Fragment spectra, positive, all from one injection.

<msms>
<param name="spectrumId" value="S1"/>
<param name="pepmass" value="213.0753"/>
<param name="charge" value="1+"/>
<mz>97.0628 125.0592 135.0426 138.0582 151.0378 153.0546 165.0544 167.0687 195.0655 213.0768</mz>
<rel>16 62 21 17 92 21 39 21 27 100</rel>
<assignment>"" "C7H9O2+" "" "" "C8H7O3+" "C8H9O3+" "C9H9O3+" "" "C10H11O4+" "precursor"</assignment>
</msms>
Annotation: Ion formula C10H13O5+; adduct and structure open. Estimated probability 0.98. Retention 0.8 min.

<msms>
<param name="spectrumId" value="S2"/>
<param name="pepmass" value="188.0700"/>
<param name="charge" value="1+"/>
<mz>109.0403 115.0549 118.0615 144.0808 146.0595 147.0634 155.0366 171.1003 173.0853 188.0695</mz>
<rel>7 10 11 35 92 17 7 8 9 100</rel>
<assignment>"" "C9H7+" "" "C10H10N+" "C9H8NO+" "" "" "" "" "precursor"</assignment>
</msms>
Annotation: Ion formula C11H10NO2+; adduct and structure open. Estimated probability 0.93. Retention 0.9 min.

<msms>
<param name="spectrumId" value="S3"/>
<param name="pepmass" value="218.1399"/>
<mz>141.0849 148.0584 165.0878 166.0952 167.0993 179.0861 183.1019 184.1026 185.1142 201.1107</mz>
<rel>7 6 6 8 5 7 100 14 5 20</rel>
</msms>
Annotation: No confident match or formula. Retention 1.3 min.

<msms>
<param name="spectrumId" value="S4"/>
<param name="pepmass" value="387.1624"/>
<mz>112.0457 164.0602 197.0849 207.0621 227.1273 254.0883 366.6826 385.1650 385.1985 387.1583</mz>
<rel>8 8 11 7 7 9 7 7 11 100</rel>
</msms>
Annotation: Not annotated. Retention 1.7 min.

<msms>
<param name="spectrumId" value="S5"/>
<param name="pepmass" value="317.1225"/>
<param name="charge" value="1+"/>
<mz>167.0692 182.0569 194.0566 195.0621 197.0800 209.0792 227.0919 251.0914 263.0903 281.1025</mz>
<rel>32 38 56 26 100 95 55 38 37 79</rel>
<assignment>"C9H11O3+" "C9H10O4+•" "C10H10O4+•" "" "C10H13O4+" "" "C11H15O5+" "C13H15O5+" "C14H15O5+" "C14H17O6+"</assignment>
</msms>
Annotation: C14H21O8+; most likely C14H20O8 as [M+H]+. No structure assigned. Estimated probability 0.99. Retention 1.9 min.
